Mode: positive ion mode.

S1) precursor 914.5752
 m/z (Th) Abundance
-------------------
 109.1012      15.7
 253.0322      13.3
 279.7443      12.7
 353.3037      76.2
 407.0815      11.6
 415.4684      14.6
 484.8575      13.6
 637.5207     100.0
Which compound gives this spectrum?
Composition C48H85NO13P+; not identified further. Likely class: Glycerophospholipids. Retention time: 8.6 min. CE 30.
Assigned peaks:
  637.5207 C45H67NO+•
  353.3037 C22H41O3+
  253.0322 C4H14O10P+
  109.1012 C8H13+

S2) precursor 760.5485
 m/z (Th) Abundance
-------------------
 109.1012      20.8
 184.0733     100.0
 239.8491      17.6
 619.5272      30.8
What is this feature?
Composition C41H79NO9P+; not identified further. Likely class: Glycerophospholipids. Retention time: 8.7 min. CE 30.
Assigned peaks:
  619.5272 C39H71O5+
  184.0733 C5H15NO4P+
  109.1012 C8H13+

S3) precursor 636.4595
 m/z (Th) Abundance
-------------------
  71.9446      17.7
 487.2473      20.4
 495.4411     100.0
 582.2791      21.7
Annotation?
Composition C33H67NO8P+; not identified further. Likely class: Glycerophospholipids. Retention time: 8.9 min. CE 30.
Assigned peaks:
  495.4411 C31H59O4+

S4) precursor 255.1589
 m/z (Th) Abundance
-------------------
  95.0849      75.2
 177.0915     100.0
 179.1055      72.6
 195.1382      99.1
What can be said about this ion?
Composition C14H23O4+; not identified further. Retention time: 9.0 min. CE 30.
Assigned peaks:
  195.1382 C12H19O2+
  179.1055 C11H15O2+
  177.0915 C11H13O2+
  95.0849 C7H11+

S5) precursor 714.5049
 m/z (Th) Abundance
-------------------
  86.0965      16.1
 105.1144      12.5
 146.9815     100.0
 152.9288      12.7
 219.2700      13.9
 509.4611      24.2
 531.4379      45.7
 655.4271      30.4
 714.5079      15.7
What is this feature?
Likely formula C37H74NO8P ([M+Na]+, ion C37H74NNaO8P+). Likely class: Glycerophospholipids. Retention time: 9.0 min. CE 30.
Assigned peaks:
  714.5079 C37H74NNaO8P+ precursor
  531.4379 C32H60NaO4+
  146.9815 C2H5NaO4P+
  86.0965 C5H12N+

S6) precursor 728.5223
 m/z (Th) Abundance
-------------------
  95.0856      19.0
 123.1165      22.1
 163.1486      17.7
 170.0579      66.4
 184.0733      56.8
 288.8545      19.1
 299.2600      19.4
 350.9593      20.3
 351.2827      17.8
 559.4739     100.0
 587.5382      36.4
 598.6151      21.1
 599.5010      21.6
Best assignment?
[M+H]+ of PC 32:3, C40H74NO8P (rule-based lipid annotation). Sum composition; the individual chains are not resolved. Retention time: 9.0 min. CE 30.
Assigned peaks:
  599.5010 C39H67O4+
  587.5382 C39H71O3+
  559.4739 C39H61NO+•
  299.2600 C21H33N+•
  184.0733 C5H15NO4P+
  170.0579 C4H13NO4P+
  163.1486 C12H19+
  123.1165 C9H15+
  95.0856 C7H11+

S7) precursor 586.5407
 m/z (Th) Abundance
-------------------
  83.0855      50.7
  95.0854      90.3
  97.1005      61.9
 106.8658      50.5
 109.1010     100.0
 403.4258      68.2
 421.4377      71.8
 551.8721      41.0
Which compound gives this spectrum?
Likely formula C35H68O5 ([M+NH4]+, ion C35H72NO5+). Retention time: 9.2 min. CE 30.
Assigned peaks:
  109.1010 C8H13+
  97.1005 C7H13+
  95.0854 C7H11+
  83.0855 C6H11+

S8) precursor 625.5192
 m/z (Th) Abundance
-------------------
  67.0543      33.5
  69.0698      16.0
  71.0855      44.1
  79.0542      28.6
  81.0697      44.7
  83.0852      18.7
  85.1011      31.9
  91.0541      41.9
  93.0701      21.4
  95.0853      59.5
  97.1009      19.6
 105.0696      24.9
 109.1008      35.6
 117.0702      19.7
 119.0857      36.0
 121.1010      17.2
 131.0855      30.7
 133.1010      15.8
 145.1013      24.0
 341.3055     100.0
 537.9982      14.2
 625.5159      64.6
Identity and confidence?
Tentative composition C41H69O4+. Retention time: 9.3 min. CE 30.
Assigned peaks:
  625.5159 C41H69O4+ precursor
  341.3055 C21H41O3+
  145.1013 C11H13+
  133.1010 C10H13+
  131.0855 C10H11+
  121.1010 C9H13+
  119.0857 C9H11+
  117.0702 C9H9+
  109.1008 C8H13+
  105.0696 C8H9+
  97.1009 C7H13+
  95.0853 C7H11+
  93.0701 C7H9+
  91.0541 C7H7+
  85.1011 C6H13+
  83.0852 C6H11+
  81.0697 C6H9+
  79.0542 C6H7+
  71.0855 C5H11+
  69.0698 C5H9+
  67.0543 C5H7+

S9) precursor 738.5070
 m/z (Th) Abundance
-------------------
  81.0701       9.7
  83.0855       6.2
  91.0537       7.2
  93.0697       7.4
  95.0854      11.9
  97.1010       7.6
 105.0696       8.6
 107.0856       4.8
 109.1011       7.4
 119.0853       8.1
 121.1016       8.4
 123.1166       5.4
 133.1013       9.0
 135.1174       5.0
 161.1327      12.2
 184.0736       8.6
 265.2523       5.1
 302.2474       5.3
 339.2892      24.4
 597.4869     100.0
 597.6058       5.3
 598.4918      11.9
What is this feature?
Composition C41H73NO8P+; not identified further. Likely class: Glycerophospholipids. Retention time: 9.3 min. CE 30.
Assigned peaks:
  597.4869 C39H65O4+
  339.2892 C21H39O3+
  302.2474 C20H32NO+
  265.2523 C18H33O+
  184.0736 C5H15NO4P+
  161.1327 C12H17+
  135.1174 C10H15+
  133.1013 C10H13+
  123.1166 C9H15+
  121.1016 C9H13+
  119.0853 C9H11+
  109.1011 C8H13+
  107.0856 C8H11+
  105.0696 C8H9+
  97.1010 C7H13+
  95.0854 C7H11+
  93.0697 C7H9+
  91.0537 C7H7+
  83.0855 C6H11+
  81.0701 C6H9+

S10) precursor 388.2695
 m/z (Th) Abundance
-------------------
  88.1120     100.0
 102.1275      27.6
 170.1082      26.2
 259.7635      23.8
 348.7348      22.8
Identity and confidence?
Composition C20H38NO6+; not identified further. This ion alone may not settle the call. Retention time: 9.3 min. CE 30.
Assigned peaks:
  170.1082 C13H14+•
  102.1275 C6H16N+
  88.1120 C5H14N+

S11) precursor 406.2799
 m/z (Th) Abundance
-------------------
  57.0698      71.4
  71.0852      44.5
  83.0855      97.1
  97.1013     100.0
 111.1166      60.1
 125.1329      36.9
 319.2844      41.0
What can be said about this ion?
Composition C20H40NO7+; not identified further. Retention time: 9.3 min. CE 30.
Assigned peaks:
  319.2844 C18H39O4+
  125.1329 C9H17+
  111.1166 C8H15+
  97.1013 C7H13+
  83.0855 C6H11+
  71.0852 C5H11+
  57.0698 C4H9+

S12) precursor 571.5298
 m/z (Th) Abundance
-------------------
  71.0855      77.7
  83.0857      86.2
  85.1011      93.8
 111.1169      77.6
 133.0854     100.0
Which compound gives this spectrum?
Best formula C35H70O5 as [M+H]+; not identified further. Retention time: 9.3 min. CE 30.
Assigned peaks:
  111.1169 C8H15+
  85.1011 C6H13+
  83.0857 C6H11+
  71.0855 C5H11+

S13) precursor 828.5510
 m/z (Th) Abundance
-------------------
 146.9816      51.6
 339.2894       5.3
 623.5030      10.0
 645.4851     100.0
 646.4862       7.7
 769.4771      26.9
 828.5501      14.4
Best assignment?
Composition C46H80NNaO8P+; not identified further. Likely class: Glycerophospholipids. Retention time: 9.5 min. CE 30.
Assigned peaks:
  828.5501 C46H80NNaO8P+ precursor
  769.4771 C43H71NaO8P+
  623.5030 C41H67O4+
  339.2894 C21H39O3+
  146.9816 C2H5NaO4P+

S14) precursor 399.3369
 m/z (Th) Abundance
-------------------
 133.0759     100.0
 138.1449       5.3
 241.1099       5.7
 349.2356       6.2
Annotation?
Composition C26H43N2O+; not identified further. Retention time: 9.8 min. CE 30.
Assigned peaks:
  133.0759 C8H9N2+

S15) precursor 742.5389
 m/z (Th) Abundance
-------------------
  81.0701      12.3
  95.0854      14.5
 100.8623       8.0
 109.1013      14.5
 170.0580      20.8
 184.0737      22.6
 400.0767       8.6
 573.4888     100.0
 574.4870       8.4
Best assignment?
Likely formula C41H76NO8P ([M+H]+, ion C41H77NO8P+). Likely class: Glycerophospholipids. Retention time: 10.0 min. CE 30.
Assigned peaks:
  573.4888 C40H63NO+•
  184.0737 C5H15NO4P+
  170.0580 C4H13NO4P+
  109.1013 C8H13+
  95.0854 C7H11+
  81.0701 C6H9+

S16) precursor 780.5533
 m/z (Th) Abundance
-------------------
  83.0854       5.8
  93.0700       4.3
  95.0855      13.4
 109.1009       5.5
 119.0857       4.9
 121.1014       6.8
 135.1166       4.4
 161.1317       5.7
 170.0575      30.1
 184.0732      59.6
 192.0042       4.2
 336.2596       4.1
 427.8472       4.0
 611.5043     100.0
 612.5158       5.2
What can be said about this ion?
Level 3: PC 36:5 | C44H78NO8P | [M+H]+. Retention time: 10.1 min. CE 30.
Assigned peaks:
  184.0732 C5H15NO4P+
  170.0575 C4H13NO4P+
  161.1317 C12H17+
  135.1166 C10H15+
  121.1014 C9H13+
  119.0857 C9H11+
  109.1009 C8H13+
  95.0855 C7H11+
  93.0700 C7H9+
  83.0854 C6H11+

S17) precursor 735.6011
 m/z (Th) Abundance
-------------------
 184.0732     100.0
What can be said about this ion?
Composition C40H84N2O7P+; not identified further. Likely class: Glycerophospholipids. Retention time: 10.2 min. CE 30.
Assigned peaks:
  184.0732 C5H15NO4P+

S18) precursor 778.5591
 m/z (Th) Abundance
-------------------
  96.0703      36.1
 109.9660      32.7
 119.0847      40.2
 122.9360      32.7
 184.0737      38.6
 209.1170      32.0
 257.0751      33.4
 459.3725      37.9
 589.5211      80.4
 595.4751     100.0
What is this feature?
phosphatidylglycerol (or its isomer BMP); PG 35:2; C41H77O10P; [M+NH4]+. Retention time: 10.2 min. CE 30.
Assigned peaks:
  209.1170 C12H17O3+
  119.0847 C9H11+

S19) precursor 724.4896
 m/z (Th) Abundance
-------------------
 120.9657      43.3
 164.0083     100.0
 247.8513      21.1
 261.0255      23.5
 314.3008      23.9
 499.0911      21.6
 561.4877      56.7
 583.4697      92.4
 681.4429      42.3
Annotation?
Likely formula C38H72NO8P ([M+Na]+, ion C38H72NNaO8P+). Likely class: Glycerophospholipids. Retention time: 10.4 min. CE 30.
Assigned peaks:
  561.4877 C36H65O4+
  164.0083 C2H8NNaO4P+

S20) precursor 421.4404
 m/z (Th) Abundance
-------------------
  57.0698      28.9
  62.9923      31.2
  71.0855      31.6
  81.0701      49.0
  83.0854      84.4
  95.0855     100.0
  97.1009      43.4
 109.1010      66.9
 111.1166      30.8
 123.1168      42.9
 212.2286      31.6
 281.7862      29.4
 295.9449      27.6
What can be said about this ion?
Composition C29H57O+; not identified further. Retention time: 10.5 min. CE 30.
Possible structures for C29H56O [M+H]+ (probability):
  0.20 nonacosa-20,23-dien-11-ol, CCCCCC=CCC=CCCCCCCCCC(O)CCCCCCCCCC
  0.15 nonacosa-20,23-dien-10-ol, CCCCCC=CCC=CCCCCCCCCCC(O)CCCCCCCCC
  0.04 cyclononacosanone, O=C1CCCCCCCCCCCCCCCCCCCCCCCCCCCC1
  0.61 other
Assigned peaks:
  123.1168 C9H15+
  111.1166 C8H15+
  109.1010 C8H13+
  97.1009 C7H13+
  95.0855 C7H11+
  83.0854 C6H11+
  81.0701 C6H9+
  71.0855 C5H11+
  57.0698 C4H9+

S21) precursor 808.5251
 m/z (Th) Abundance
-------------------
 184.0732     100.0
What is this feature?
Composition C43H80KNO8P+; not identified further. Likely class: Glycerophospholipids. This ion alone may not settle the call. Retention time: 10.6 min. CE 30.

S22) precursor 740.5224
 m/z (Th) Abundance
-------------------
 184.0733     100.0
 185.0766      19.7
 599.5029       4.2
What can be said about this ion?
Likely formula C41H74NO8P ([M+H]+, ion C41H75NO8P+). Likely class: Glycerophospholipids. Retention time: 10.7 min. CE 30.
Assigned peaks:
  599.5029 C39H67O4+
  184.0733 C5H15NO4P+

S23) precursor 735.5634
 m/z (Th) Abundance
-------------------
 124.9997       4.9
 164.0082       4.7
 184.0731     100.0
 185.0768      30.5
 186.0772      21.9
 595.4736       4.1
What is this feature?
Composition C39H80N2O8P+; not identified further. This ion alone may not settle the call. Retention time: 10.7 min. CE 30.
Assigned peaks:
  184.0731 C5H15NO4P+
  124.9997 C2H6O4P+

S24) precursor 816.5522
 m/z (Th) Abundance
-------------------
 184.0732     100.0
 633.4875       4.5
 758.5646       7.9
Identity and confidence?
Composition C45H80NNaO8P+; not identified further. Likely class: Glycerophospholipids. This ion alone may not settle the call. Retention time: 10.8 min. CE 30.
Assigned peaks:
  633.4875 C42H65O4+

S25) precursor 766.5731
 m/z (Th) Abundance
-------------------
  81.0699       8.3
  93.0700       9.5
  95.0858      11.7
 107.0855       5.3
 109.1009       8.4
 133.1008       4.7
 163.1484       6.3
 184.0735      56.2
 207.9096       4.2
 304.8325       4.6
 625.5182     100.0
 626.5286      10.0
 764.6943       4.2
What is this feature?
Composition C44H81NO7P+; not identified further. Likely class: Glycerophospholipids. Retention time: 10.9 min. CE 30.
Assigned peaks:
  625.5182 C41H69O4+
  184.0735 C5H15NO4P+
  163.1484 C12H19+
  133.1008 C10H13+
  109.1009 C8H13+
  107.0855 C8H11+
  95.0858 C7H11+
  93.0700 C7H9+
  81.0699 C6H9+

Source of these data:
Acquired on: Thermo Orbitrap ID-X Tribrid
Sample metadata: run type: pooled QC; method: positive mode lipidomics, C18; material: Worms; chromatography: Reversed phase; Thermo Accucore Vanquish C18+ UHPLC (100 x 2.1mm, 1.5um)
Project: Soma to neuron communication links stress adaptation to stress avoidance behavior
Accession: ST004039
